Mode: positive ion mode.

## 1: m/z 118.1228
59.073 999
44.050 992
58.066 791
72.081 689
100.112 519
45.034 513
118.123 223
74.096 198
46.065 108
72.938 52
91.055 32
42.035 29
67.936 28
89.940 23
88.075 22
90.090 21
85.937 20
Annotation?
The ion is C6H16NO+. Class: Organonitrogen compounds.
Annotated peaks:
118.123: precursor
100.112: C6H14N+ loss of H2O
74.096: C4H12N+ loss of C2H4O
72.081: C4H10N+ loss of C2H6O
58.066: C3H8N+ loss of C3H8O
46.065: C2H8N+ loss of C4H8O
45.034: C2H5O+ loss of C4H11N
44.050: C2H6N+ loss of C4H10O

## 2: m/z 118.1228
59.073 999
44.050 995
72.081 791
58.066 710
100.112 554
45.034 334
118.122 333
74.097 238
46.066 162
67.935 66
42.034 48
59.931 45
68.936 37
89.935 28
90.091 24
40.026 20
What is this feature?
The ion is C6H16NO+.
Annotated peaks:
118.122: precursor
100.112: C6H14N+ loss of H2O
74.097: C4H12N+ loss of C2H4O
72.081: C4H10N+ loss of C2H6O
58.066: C3H8N+ loss of C3H8O
46.066: C2H8N+ loss of C4H8O
45.034: C2H5O+ loss of C4H11N
44.050: C2H6N+ loss of C4H10O
42.034: C2H4N+ loss of C4H12O

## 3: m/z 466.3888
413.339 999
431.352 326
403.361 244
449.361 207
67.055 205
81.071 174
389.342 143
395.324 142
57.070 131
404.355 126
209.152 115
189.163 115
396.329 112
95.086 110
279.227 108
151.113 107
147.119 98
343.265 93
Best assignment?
Ion C28H52NO4+, likely [M+NH4]+ of C28H48O4; structure open.
Annotated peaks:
449.361: C28H49O4+ loss of NH3
431.352: C28H47O3+ loss of H2O + NH3
413.339: C28H45O2+ loss of 2 H2O + NH3
389.342: C26H45O2+ loss of C2H7NO2
209.152: C13H21O2+
189.163: C14H21+
95.086: C7H11+
67.055: C5H7+
57.070: C4H9+

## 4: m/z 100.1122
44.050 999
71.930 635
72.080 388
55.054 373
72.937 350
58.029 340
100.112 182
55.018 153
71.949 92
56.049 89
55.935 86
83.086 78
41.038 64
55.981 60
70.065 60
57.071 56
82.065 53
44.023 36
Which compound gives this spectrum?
Ion C6H14N+, likely [M+H]+ of C6H13N; structure open.
Chance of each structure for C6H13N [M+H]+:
13% CC1CCCCN1
6% Cyclohexylamine, NC1CCCCC1
3% 2,5-dimethylpyrrolidine, CC1CCC(C)N1
78% none of these
Annotated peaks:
100.112: precursor
83.086: C6H11+ loss of NH3
72.080: C4H10N+ loss of C2H4
70.065: C4H8N+ loss of C2H6
57.071: C4H9+ loss of C2H5N
56.049: C3H6N+ loss of C3H8
55.054: C4H7+ loss of C2H7N
44.050: C2H6N+ loss of C4H8
41.038: C3H5+ loss of C3H9N

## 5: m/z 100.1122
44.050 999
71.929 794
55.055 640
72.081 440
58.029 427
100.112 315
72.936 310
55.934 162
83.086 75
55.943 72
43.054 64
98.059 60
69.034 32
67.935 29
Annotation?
Ion C6H14N+, likely [M+H]+ of C6H13N; structure open.
Chance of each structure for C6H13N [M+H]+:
23% CC1CCCCN1
6% 4-Methylpiperidine, CC1CCNCC1
5% Hexamethyleneimine, C1CCCNCC1
5% Cyclohexylamine, NC1CCCCC1
61% none of these
Annotated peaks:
100.112: precursor
83.086: C6H11+ loss of NH3
72.081: C4H10N+ loss of C2H4
55.055: C4H7+ loss of C2H7N
44.050: C2H6N+ loss of C4H8
43.054: C3H7+ loss of C3H7N

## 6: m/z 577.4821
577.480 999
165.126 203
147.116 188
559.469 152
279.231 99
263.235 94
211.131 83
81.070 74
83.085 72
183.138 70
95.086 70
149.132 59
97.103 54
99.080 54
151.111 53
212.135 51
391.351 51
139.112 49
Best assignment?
Tentative composition C36H65O5+.
Annotated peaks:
577.480: precursor
559.469: C36H63O4+ loss of H2O
279.231: C18H31O2+
263.235: C18H31O+
211.131: C12H19O3+
183.138: C11H19O2+
165.126: C11H17O+
151.111: C10H15O+
149.132: C11H17+
147.116: C11H15+
139.112: C9H15O+
99.080: C6H11O+
95.086: C7H11+
83.085: C6H11+
81.070: C6H9+

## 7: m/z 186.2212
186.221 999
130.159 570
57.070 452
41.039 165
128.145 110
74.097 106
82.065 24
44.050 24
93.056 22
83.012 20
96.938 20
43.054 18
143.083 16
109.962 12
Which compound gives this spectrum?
The ion is C12H28N+. Class: Organonitrogen compounds.
Annotated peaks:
186.221: precursor
130.159: C8H20N+ loss of C4H8
74.097: C4H12N+ loss of C8H16
57.070: C4H9+ loss of C8H19N
44.050: C2H6N+ loss of C10H22
41.039: C3H5+ loss of C9H23N

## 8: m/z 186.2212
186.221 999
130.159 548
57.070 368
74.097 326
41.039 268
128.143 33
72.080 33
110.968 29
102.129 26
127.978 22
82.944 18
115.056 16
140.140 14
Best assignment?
The ion is C12H28N+. Class: Organonitrogen compounds.
Annotated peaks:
186.221: precursor
130.159: C8H20N+ loss of C4H8
128.143: C8H18N+ loss of C4H10
74.097: C4H12N+ loss of C8H16
72.080: C4H10N+ loss of C8H18
57.070: C4H9+ loss of C8H19N
41.039: C3H5+ loss of C9H23N

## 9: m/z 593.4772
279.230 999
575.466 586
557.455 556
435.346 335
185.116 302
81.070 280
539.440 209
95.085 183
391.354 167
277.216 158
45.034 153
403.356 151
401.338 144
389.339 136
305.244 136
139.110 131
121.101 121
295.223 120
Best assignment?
Tentative composition C36H65O6+.
Annotated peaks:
575.466: C36H63O5+ loss of H2O
557.455: C36H61O4+ loss of 2 H2O
435.346: C27H47O4+ loss of C9H18O2
403.356: C27H47O2+ loss of C9H18O4
401.338: C27H45O2+ loss of C9H20O4
391.354: C26H47O2+
389.339: C26H45O2+
279.230: C18H31O2+
277.216: C18H29O2+
185.116: C10H17O3+
139.110: C9H15O+
121.101: C9H13+
95.085: C7H11+
81.070: C6H9+
45.034: C2H5O+

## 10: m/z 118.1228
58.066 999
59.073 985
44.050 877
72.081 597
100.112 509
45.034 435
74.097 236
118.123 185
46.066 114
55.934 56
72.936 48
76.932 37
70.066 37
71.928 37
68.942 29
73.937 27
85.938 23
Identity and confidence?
Formula C6H15NO, ion [M+H]+. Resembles N,N-Diethylethanolamine (CCN(CC)CCO) but not peak for peak; possibly an isomer.
Annotated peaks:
118.123: precursor
100.112: C6H14N+ loss of H2O
74.097: C4H12N+ loss of C2H4O
72.081: C4H10N+ loss of C2H6O
70.066: C4H8N+ loss of C2H8O
58.066: C3H8N+ loss of C3H8O
46.066: C2H8N+ loss of C4H8O
45.034: C2H5O+ loss of C4H11N
44.050: C2H6N+ loss of C4H10O

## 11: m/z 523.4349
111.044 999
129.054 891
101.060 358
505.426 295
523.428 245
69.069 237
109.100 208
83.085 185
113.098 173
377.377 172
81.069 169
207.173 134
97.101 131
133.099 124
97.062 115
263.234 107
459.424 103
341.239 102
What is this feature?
Tentative composition C32H59O5+.
Annotated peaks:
523.428: precursor
505.426: C32H57O4+ loss of H2O
377.377: C26H49O+ loss of C6H10O4
207.173: C14H23O+
129.054: C6H9O3+
111.044: C6H7O2+
101.060: C5H9O2+
97.101: C7H13+
83.085: C6H11+
81.069: C6H9+
69.069: C5H9+

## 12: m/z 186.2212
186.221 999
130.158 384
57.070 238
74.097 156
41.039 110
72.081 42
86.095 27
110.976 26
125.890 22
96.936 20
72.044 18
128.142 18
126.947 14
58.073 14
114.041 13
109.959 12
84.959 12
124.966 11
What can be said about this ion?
The ion is C12H28N+. Class: Organonitrogen compounds.
Annotated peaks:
186.221: precursor
130.158: C8H20N+ loss of C4H8
74.097: C4H12N+ loss of C8H16
72.081: C4H10N+ loss of C8H18
57.070: C4H9+ loss of C8H19N
41.039: C3H5+ loss of C9H23N

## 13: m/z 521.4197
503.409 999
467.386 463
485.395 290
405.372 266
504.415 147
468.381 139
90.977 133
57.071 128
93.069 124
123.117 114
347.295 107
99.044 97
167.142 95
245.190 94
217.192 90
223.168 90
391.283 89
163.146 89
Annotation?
Tentative composition C32H57O5+.
Annotated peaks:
503.409: C32H55O4+ loss of H2O
485.395: C32H53O3+ loss of 2 H2O
467.386: C32H51O2+ loss of 3 H2O
405.372: C27H49O2+ loss of C5H8O3
391.283: C24H39O4+ loss of C8H18O
347.295: C23H39O2+ loss of C9H18O3
245.190: C17H25O+
223.168: C14H23O2+
123.117: C9H15+
99.044: C5H7O2+
93.069: C7H9+
57.071: C4H9+

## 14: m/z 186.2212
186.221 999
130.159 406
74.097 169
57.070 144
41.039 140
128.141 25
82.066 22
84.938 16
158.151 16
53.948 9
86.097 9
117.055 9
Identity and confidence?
The ion is C12H28N+. Class: Organonitrogen compounds.
Annotated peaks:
186.221: precursor
130.159: C8H20N+ loss of C4H8
74.097: C4H12N+ loss of C8H16
57.070: C4H9+ loss of C8H19N
41.039: C3H5+ loss of C9H23N

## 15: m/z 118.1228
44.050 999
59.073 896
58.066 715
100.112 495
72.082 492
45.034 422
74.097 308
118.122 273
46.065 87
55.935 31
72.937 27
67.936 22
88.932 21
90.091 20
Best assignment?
Level 3: C6H15NO | [M+H]+ | N,N-Diethylethanolamine or isomer | OCCN(CC)CC.
Annotated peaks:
118.122: precursor
100.112: C6H14N+ loss of H2O
74.097: C4H12N+ loss of C2H4O
72.082: C4H10N+ loss of C2H6O
58.066: C3H8N+ loss of C3H8O
46.065: C2H8N+ loss of C4H8O
45.034: C2H5O+ loss of C4H11N
44.050: C2H6N+ loss of C4H10O

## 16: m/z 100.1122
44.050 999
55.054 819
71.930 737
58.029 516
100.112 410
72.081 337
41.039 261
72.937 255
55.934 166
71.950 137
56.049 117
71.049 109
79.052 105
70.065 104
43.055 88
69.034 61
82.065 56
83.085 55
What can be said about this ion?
Ion C6H14N+, likely [M+H]+ of C6H13N; structure open.
Chance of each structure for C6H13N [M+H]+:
13% CC1CCCCN1
6% Cyclohexylamine, NC1CCCCC1
3% 2,5-dimethylpyrrolidine, CC1CCC(C)N1
78% none of these
Annotated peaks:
100.112: precursor
83.085: C6H11+ loss of NH3
72.081: C4H10N+ loss of C2H4
70.065: C4H8N+ loss of C2H6
56.049: C3H6N+ loss of C3H8
55.054: C4H7+ loss of C2H7N
44.050: C2H6N+ loss of C4H8
43.055: C3H7+ loss of C3H7N
41.039: C3H5+ loss of C3H9N

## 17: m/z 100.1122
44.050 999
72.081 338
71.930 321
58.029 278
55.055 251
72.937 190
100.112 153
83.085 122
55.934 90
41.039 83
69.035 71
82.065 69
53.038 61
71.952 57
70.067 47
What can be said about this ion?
Ion C6H14N+, likely [M+H]+ of C6H13N; structure open.
Chance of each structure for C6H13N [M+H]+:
13% CC1CCCCN1
6% Cyclohexylamine, NC1CCCCC1
3% 2,5-dimethylpyrrolidine, CC1CCC(C)N1
78% none of these
Annotated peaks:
100.112: precursor
83.085: C6H11+ loss of NH3
72.081: C4H10N+ loss of C2H4
55.055: C4H7+ loss of C2H7N
53.038: C4H5+ loss of C2H9N
44.050: C2H6N+ loss of C4H8
41.039: C3H5+ loss of C3H9N

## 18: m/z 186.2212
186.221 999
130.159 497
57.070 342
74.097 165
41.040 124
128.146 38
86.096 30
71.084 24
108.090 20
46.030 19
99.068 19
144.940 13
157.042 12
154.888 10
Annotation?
The ion is C12H28N+.
Annotated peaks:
186.221: precursor
130.159: C8H20N+ loss of C4H8
86.096: C5H12N+ loss of C7H16
74.097: C4H12N+ loss of C8H16
57.070: C4H9+ loss of C8H19N
41.040: C3H5+ loss of C9H23N

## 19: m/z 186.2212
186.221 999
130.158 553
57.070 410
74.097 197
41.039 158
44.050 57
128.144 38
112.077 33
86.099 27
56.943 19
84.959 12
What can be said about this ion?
The ion is C12H28N+.
Annotated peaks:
186.221: precursor
130.158: C8H20N+ loss of C4H8
128.144: C8H18N+ loss of C4H10
74.097: C4H12N+ loss of C8H16
57.070: C4H9+ loss of C8H19N
44.050: C2H6N+ loss of C10H22
41.039: C3H5+ loss of C9H23N

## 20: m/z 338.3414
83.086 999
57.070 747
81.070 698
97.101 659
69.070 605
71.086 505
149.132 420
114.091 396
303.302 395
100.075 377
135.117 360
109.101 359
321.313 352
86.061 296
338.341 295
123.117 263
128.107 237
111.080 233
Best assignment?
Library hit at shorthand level: FA 22:1 amide | C22H43NO | [M+H]+. The chain is known only by its carbons and double bonds.
Annotated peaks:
338.341: precursor
321.313: C22H41O+ loss of NH3
303.302: C22H39+ loss of H2O + NH3
149.132: C11H17+ loss of C11H27NO
135.117: C10H15+
128.107: C7H14NO+
123.117: C9H15+
114.091: C6H12NO+
111.080: C7H11O+
109.101: C8H13+
100.075: C5H10NO+
97.101: C7H13+
83.086: C6H11+
81.070: C6H9+
71.086: C5H11+
69.070: C5H9+
57.070: C4H9+

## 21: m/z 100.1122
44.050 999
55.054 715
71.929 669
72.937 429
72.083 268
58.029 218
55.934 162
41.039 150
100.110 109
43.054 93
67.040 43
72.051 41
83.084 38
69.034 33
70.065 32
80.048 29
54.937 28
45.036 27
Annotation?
Ion C6H14N+, likely [M+H]+ of C6H13N; structure open.
Chance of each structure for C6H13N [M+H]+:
23% CC1CCCCN1
6% 4-Methylpiperidine, CC1CCNCC1
5% Hexamethyleneimine, C1CCCNCC1
5% Cyclohexylamine, NC1CCCCC1
61% none of these
Annotated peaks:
55.054: C4H7+ loss of C2H7N
44.050: C2H6N+ loss of C4H8
43.054: C3H7+ loss of C3H7N
41.039: C3H5+ loss of C3H9N

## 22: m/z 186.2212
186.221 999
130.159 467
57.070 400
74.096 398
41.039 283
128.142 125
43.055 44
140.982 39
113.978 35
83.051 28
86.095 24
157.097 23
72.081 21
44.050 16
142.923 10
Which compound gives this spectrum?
The ion is C12H28N+.
Annotated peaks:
186.221: precursor
130.159: C8H20N+ loss of C4H8
86.095: C5H12N+ loss of C7H16
74.096: C4H12N+ loss of C8H16
72.081: C4H10N+ loss of C8H18
57.070: C4H9+ loss of C8H19N
41.039: C3H5+ loss of C9H23N

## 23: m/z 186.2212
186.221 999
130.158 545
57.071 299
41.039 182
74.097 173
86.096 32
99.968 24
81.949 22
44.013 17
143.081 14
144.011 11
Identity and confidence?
The ion is C12H28N+. Class: Organonitrogen compounds.
Annotated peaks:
186.221: precursor
130.158: C8H20N+ loss of C4H8
86.096: C5H12N+ loss of C7H16
74.097: C4H12N+ loss of C8H16
57.071: C4H9+ loss of C8H19N
41.039: C3H5+ loss of C9H23N

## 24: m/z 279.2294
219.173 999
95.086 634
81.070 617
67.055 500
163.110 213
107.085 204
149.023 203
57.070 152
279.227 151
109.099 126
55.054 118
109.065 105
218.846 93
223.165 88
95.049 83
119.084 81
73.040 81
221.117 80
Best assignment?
The ion is C18H31O2+.
Annotated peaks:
219.173: C15H23O+ loss of C3H8O
109.065: C7H9O+ loss of C11H22O
107.085: C8H11+ loss of C10H20O2
95.086: C7H11+ loss of C11H20O2
95.049: C6H7O+ loss of C12H24O
81.070: C6H9+ loss of C12H22O2
67.055: C5H7+
57.070: C4H9+
55.054: C4H7+

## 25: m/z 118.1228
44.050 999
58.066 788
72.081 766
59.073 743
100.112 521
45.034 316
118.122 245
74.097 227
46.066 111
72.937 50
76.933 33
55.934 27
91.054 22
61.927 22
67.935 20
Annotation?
C6H15NO, [M+H]+: N,N-Diethylethanolamine or an isomer (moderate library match). CCN(CC)CCO.
Annotated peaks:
118.122: precursor
100.112: C6H14N+ loss of H2O
74.097: C4H12N+ loss of C2H4O
72.081: C4H10N+ loss of C2H6O
58.066: C3H8N+ loss of C3H8O
46.066: C2H8N+ loss of C4H8O
45.034: C2H5O+ loss of C4H11N
44.050: C2H6N+ loss of C4H10O

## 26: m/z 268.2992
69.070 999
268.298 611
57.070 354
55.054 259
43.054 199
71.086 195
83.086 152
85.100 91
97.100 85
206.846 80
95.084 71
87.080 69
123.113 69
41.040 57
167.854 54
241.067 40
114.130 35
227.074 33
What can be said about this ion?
The ion is C18H38N+.
Annotated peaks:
268.298: precursor
97.100: C7H13+ loss of C11H25N
85.100: C6H13+ loss of C12H25N
83.086: C6H11+ loss of C12H27N
71.086: C5H11+ loss of C13H27N
69.070: C5H9+ loss of C13H29N
57.070: C4H9+
55.054: C4H7+
43.054: C3H7+

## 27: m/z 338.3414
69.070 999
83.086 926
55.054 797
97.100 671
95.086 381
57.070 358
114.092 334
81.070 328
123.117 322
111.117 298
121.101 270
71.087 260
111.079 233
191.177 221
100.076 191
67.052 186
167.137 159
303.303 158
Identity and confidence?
Ion C22H44NO+, likely [M+H]+ of C22H43NO; structure open. Class: Fatty Acyls.
Annotated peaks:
303.303: C22H39+ loss of H2O + NH3
123.117: C9H15+
121.101: C9H13+
111.117: C8H15+
111.079: C7H11O+
100.076: C5H10NO+
97.100: C7H13+
95.086: C7H11+
83.086: C6H11+
81.070: C6H9+
69.070: C5H9+
57.070: C4H9+
55.054: C4H7+

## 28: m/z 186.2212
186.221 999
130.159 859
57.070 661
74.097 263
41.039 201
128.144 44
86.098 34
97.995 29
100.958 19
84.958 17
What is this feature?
The ion is C12H28N+.
Annotated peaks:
186.221: precursor
130.159: C8H20N+ loss of C4H8
74.097: C4H12N+ loss of C8H16
57.070: C4H9+ loss of C8H19N
41.039: C3H5+ loss of C9H23N

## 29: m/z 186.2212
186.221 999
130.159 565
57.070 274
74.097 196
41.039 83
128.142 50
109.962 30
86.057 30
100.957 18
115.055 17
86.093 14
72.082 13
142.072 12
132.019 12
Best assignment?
The ion is C12H28N+. Class: Organonitrogen compounds.
Annotated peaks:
186.221: precursor
130.159: C8H20N+ loss of C4H8
74.097: C4H12N+ loss of C8H16
57.070: C4H9+ loss of C8H19N
41.039: C3H5+ loss of C9H23N

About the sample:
Source: Homo sapiens
MS platform: 6545 Q-TOF LC/MS
Study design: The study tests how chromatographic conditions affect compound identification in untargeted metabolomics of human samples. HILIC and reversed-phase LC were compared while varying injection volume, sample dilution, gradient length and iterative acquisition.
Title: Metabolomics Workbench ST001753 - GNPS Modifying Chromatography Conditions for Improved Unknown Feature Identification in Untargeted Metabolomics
Tags: GNPS
Accession: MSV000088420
